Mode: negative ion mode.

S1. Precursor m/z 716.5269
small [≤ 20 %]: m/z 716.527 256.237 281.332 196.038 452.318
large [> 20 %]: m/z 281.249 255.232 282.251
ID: Level 3: PE 16:0_18:1 | C39H76NO8P | [M-H]-. Double-bond positions are not determined. Elutes at 4.5 min. CE 20.
Fragment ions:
- m/z 255.232 C16H31O2-
- m/z 281.249 C18H33O2-
- m/z 716.527 precursor

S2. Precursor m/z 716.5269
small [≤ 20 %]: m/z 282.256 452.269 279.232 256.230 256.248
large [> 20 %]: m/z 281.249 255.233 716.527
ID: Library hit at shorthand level: PE 16:0_18:1 | C39H76NO8P | [M-H]-. Elutes at 4.5 min. CE 20.
Fragment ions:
- m/z 255.233 C16H31O2-
- m/z 281.249 C18H33O2-
- m/z 716.527 precursor

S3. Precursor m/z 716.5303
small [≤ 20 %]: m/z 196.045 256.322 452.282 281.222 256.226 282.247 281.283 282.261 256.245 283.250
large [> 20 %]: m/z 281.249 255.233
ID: C39H75NO8P-; most likely C39H76NO8P as [M-H]-. No structure assigned. Elutes at 4.5 min. CE 20.
Fragment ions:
- m/z 255.233 C16H31O2-
- m/z 281.249 C18H33O2-
- m/z 452.282 C21H43NO7P-

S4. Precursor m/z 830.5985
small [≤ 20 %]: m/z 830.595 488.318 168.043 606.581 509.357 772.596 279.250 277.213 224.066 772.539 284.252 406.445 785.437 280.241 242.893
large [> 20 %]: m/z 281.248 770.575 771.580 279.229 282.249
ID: C45H85NO10P-; most likely C44H84NO8P as [M+HCOO]-. No structure assigned. Elutes at 4.6 min. CE 20.
Fragment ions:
- m/z 168.043 C4H11NO4P-
- m/z 281.248 C18H33O2-
- m/z 488.318 C25H47NO6P-
- m/z 606.581 C39H76NO3-
- m/z 770.575 C43H81NO8P- (loss of C2H4O2)
- m/z 771.580 C43H82NO8P-•
- m/z 830.595 precursor

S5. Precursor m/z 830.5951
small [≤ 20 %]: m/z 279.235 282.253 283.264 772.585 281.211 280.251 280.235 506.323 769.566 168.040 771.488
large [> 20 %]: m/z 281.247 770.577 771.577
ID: Lipid: PC 18:1_18:1 (C44H84NO8P, [M+HCOO]-). Chain lengths come from the fragments; sn-positions and double-bond positions are open. Elutes at 4.6 min. CE 20.
Fragment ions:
- m/z 279.235 C18H31O2-
- m/z 281.211 C17H29O3-
- m/z 281.247 C18H33O2-
- m/z 283.264 C18H35O2-
- m/z 506.323 C25H49NO7P-
- m/z 771.577 C43H82NO8P-•
- m/z 772.585 C43H83NO8P- (loss of C2H2O2)

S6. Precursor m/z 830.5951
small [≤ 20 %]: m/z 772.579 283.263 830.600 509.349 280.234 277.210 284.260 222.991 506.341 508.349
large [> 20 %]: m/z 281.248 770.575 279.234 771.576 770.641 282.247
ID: Fragments are those of a phosphatidylcholine. Mass fits PC 18:1_18:1, C44H84NO8P, as [M+HCOO]-. Elutes at 4.6 min. CE 20.
Fragment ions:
- m/z 279.234 C18H31O2-
- m/z 281.248 C18H33O2-
- m/z 283.263 C18H35O2-
- m/z 509.349 C29H49O7-
- m/z 770.575 C43H81NO8P- (loss of C2H4O2)
- m/z 830.600 precursor

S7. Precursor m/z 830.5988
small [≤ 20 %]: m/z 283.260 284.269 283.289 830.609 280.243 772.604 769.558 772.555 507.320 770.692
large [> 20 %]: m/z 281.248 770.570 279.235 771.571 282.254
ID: C45H85NO10P-; most likely C44H84NO8P as [M+HCOO]-. No structure assigned. Elutes at 4.6 min. CE 20.
Fragment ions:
- m/z 281.248 C18H33O2-
- m/z 770.570 C43H81NO8P- (loss of C2H4O2)

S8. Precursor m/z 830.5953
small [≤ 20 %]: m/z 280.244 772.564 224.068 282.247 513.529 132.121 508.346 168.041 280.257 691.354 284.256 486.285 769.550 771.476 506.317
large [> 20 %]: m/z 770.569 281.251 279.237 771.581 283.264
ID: phosphatidylcholine; PC 18:1_18:1; C44H84NO8P; [M+HCOO]-. Chain lengths come from the fragments; sn-positions and double-bond positions are open. Elutes at 4.6 min. CE 20.
Fragment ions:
- m/z 224.068 C7H15NO5P-
- m/z 283.264 C18H35O2-
- m/z 770.569 C43H81NO8P- (loss of C2H4O2)
- m/z 771.581 C43H82NO8P-•
- m/z 772.564 C43H81O9P-•

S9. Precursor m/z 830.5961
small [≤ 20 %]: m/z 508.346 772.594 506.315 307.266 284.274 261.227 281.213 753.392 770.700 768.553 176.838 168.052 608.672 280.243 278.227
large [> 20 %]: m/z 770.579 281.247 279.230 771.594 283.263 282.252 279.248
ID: Level 3: PC 18:1_18:1 | C44H84NO8P | [M+HCOO]-. Elutes at 4.6 min. CE 20.
Fragment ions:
- m/z 281.247 C18H33O2-
- m/z 283.263 C18H35O2-
- m/z 307.266 C20H35O2-

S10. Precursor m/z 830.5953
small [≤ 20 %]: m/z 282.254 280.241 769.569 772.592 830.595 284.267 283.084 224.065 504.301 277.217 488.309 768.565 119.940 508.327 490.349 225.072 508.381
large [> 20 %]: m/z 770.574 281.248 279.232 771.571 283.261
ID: Fragments are those of a phosphatidylcholine. Mass fits PC 18:1_18:1, C44H84NO8P, as [M+HCOO]-. Elutes at 4.6 min. CE 20.
Fragment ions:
- m/z 277.217 C18H29O2-
- m/z 279.232 C18H31O2-
- m/z 281.248 C18H33O2-
- m/z 770.574 C43H81NO8P- (loss of C2H4O2)
- m/z 830.595 precursor

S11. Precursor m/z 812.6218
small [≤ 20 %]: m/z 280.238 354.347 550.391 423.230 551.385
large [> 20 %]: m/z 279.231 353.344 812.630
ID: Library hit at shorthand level: PE 18:2_23:0 | C46H88NO8P | [M-H]-. Chain lengths come from the fragments; sn-positions and double-bond positions are open. Elutes at 5.8 min. CE 20.
Fragment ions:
- m/z 353.344 C23H45O2-
- m/z 550.391 C28H57NO7P-

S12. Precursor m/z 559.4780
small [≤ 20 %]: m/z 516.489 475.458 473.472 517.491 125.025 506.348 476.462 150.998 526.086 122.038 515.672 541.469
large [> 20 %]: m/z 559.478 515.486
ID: C36H63O4-; most likely C36H64O4 as [M-H]-. No structure assigned. Class: Organooxygen compounds. Elutes at 6.0 min. CE 20.
Fragment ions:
- m/z 125.025 C6H5O3-
- m/z 473.472 C33H61O- (loss of C3H2O3)
- m/z 515.486 C35H63O2- (loss of CO2)
- m/z 559.478 precursor

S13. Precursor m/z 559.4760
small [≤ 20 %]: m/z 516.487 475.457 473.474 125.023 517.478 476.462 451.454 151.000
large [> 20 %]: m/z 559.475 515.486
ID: C36H63O4-; most likely C36H64O4 as [M-H]-. No structure assigned. Class: Organooxygen compounds. Elutes at 6.1 min. CE 20.
Fragment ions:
- m/z 473.474 C33H61O- (loss of C3H2O3)
- m/z 515.486 C35H63O2- (loss of CO2)
- m/z 559.475 precursor

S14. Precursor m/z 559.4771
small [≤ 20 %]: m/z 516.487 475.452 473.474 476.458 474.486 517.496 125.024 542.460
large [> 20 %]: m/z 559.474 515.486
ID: C36H63O4-; most likely C36H64O4 as [M-H]-. No structure assigned. Class: Organooxygen compounds. Elutes at 6.1 min. CE 20.
Fragment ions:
- m/z 473.474 C33H61O- (loss of C3H2O3)
- m/z 475.452 C32H59O2- (loss of C4H4O2)
- m/z 515.486 C35H63O2- (loss of CO2)
- m/z 559.474 precursor

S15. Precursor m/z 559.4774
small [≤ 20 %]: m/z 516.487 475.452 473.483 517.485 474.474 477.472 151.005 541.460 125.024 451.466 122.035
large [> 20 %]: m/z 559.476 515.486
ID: C36H63O4-; most likely C36H64O4 as [M-H]-. No structure assigned. Elutes at 6.1 min. CE 20.
Fragment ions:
- m/z 475.452 C32H59O2- (loss of C4H4O2)
- m/z 515.486 C35H63O2- (loss of CO2)
- m/z 559.476 precursor

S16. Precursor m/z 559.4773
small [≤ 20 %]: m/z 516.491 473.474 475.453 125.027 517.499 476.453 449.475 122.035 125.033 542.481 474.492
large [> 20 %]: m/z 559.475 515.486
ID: C36H63O4-; most likely C36H64O4 as [M-H]-. No structure assigned. Class: Organooxygen compounds. Elutes at 6.1 min. CE 20.
Fragment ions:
- m/z 473.474 C33H61O- (loss of C3H2O3)
- m/z 475.453 C32H59O2- (loss of C4H4O2)
- m/z 515.486 C35H63O2- (loss of CO2)
- m/z 559.475 precursor

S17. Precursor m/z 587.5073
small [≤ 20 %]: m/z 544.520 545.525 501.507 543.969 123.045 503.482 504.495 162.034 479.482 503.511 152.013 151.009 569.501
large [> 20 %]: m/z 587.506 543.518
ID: C38H67O4-; most likely C38H68O4 as [M-H]-. No structure assigned. Class: Organooxygen compounds. Elutes at 6.5 min. CE 20.
Fragment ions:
- m/z 123.045 C7H7O2-
- m/z 501.507 C35H65O- (loss of C3H2O3)
- m/z 503.482 C34H63O2- (loss of C4H4O2)
- m/z 543.518 C37H67O2- (loss of CO2)
- m/z 587.506 precursor
Possible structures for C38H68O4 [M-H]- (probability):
- CCCCCCCCCCCCCCCCCCCCCCCCCCCCCCCC(=O)c1c(O)cc(O)cc1O (in silico) (11%)
- other (89%)

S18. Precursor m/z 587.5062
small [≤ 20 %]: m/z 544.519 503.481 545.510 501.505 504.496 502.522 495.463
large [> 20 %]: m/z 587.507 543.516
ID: C38H67O4-; most likely C38H68O4 as [M-H]-. No structure assigned. Class: Organooxygen compounds. Elutes at 6.5 min. CE 20.
Fragment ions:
- m/z 501.505 C35H65O- (loss of C3H2O3)
- m/z 503.481 C34H63O2- (loss of C4H4O2)
- m/z 543.516 C37H67O2- (loss of CO2)
- m/z 587.507 precursor
Possible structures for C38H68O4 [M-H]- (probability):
- CCCCCCCCCCCCCCCCCCCCCCCCCCCCCCCC(=O)c1c(O)cc(O)cc1O (in silico) (11%)
- other (89%)

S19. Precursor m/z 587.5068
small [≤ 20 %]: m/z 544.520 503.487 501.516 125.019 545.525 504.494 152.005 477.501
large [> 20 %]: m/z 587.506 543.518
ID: C38H67O4-; most likely C38H68O4 as [M-H]-. No structure assigned. Elutes at 6.5 min. CE 20.
Fragment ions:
- m/z 503.487 C34H63O2- (loss of C4H4O2)
- m/z 543.518 C37H67O2- (loss of CO2)
- m/z 587.506 precursor
Possible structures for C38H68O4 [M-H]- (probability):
- CCCCCCCCCCCCCCCCCCCCCCCCCCCCCCCC(=O)c1c(O)cc(O)cc1O (in silico) (12%)
- other (88%)

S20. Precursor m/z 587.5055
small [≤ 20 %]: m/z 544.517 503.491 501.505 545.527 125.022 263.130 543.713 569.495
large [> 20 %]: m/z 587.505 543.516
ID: C38H67O4-; most likely C38H68O4 as [M-H]-. No structure assigned. Class: Organooxygen compounds. Elutes at 6.6 min. CE 20.
Fragment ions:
- m/z 501.505 C35H65O- (loss of C3H2O3)
- m/z 543.516 C37H67O2- (loss of CO2)
- m/z 587.505 precursor
Possible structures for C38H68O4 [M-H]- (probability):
- CCCCCCCCCCCCCCCCCCCCCCCCCCCCCCCC(=O)c1c(O)cc(O)cc1O (in silico) (11%)
- other (89%)

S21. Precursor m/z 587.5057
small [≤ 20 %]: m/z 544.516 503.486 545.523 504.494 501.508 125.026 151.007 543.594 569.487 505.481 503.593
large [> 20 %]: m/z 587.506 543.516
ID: C38H67O4-; most likely C38H68O4 as [M-H]-. No structure assigned. Class: Organooxygen compounds. Elutes at 6.6 min. CE 20.
Fragment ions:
- m/z 501.508 C35H65O- (loss of C3H2O3)
- m/z 503.486 C34H63O2- (loss of C4H4O2)
- m/z 543.516 C37H67O2- (loss of CO2)
- m/z 587.506 precursor
Possible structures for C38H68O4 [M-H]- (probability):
- CCCCCCCCCCCCCCCCCCCCCCCCCCCCCCCC(=O)c1c(O)cc(O)cc1O (in silico) (11%)
- other (89%)

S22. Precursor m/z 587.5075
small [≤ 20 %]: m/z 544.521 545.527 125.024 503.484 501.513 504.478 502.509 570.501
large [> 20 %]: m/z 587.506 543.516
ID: C38H67O4-; most likely C38H68O4 as [M-H]-. No structure assigned. Elutes at 6.6 min. CE 20.
Fragment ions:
- m/z 125.024 C6H5O3-
- m/z 503.484 C34H63O2- (loss of C4H4O2)
- m/z 543.516 C37H67O2- (loss of CO2)
- m/z 587.506 precursor
Possible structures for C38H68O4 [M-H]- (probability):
- CCCCCCCCCCCCCCCCCCCCCCCCCCCCCCCC(=O)c1c(O)cc(O)cc1O (in silico) (11%)
- other (89%)

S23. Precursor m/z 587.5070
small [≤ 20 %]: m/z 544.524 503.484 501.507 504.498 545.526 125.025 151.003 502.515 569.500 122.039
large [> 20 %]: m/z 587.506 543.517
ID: C38H67O4-; most likely C38H68O4 as [M-H]-. No structure assigned. Class: Organooxygen compounds. Elutes at 6.6 min. CE 20.
Fragment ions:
- m/z 125.025 C6H5O3-
- m/z 501.507 C35H65O- (loss of C3H2O3)
- m/z 503.484 C34H63O2- (loss of C4H4O2)
- m/z 543.517 C37H67O2- (loss of CO2)
- m/z 587.506 precursor
Possible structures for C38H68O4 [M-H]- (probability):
- CCCCCCCCCCCCCCCCCCCCCCCCCCCCCCCC(=O)c1c(O)cc(O)cc1O (in silico) (11%)
- other (89%)

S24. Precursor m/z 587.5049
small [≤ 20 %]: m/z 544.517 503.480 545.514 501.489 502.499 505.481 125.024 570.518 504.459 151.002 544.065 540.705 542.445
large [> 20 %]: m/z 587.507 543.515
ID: C38H67O4-; most likely C38H68O4 as [M-H]-. No structure assigned. Elutes at 6.6 min. CE 20.
Fragment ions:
- m/z 125.024 C6H5O3-
- m/z 503.480 C34H63O2- (loss of C4H4O2)
- m/z 505.481 C37H61- (loss of CH6O4)
- m/z 543.515 C37H67O2- (loss of CO2)
- m/z 587.507 precursor
Possible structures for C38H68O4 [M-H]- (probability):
- CCCCCCCCCCCCCCCCCCCCCCCCCCCCCCCC(=O)c1c(O)cc(O)cc1O (in silico) (15%)
- other (85%)

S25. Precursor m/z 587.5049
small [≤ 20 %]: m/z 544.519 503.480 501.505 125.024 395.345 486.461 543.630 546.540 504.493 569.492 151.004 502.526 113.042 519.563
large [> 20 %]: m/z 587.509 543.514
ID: C38H67O4-; most likely C38H68O4 as [M-H]-. No structure assigned. Elutes at 6.6 min. CE 20.
Fragment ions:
- m/z 125.024 C6H5O3-
- m/z 501.505 C35H65O- (loss of C3H2O3)
- m/z 503.480 C34H63O2- (loss of C4H4O2)
- m/z 543.514 C37H67O2- (loss of CO2)
- m/z 587.509 precursor
Possible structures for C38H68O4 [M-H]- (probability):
- CCCCCCCCCCCCCCCCCCCCCCCCCCCCCCCC(=O)c1c(O)cc(O)cc1O (in silico) (11%)
- other (89%)

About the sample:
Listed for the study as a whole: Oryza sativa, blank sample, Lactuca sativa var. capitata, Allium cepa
Instrument: Waters Xevo G2 Q-Tof
Sample: tissue: pericarp; organism: Cucurbita maxima
Dataset: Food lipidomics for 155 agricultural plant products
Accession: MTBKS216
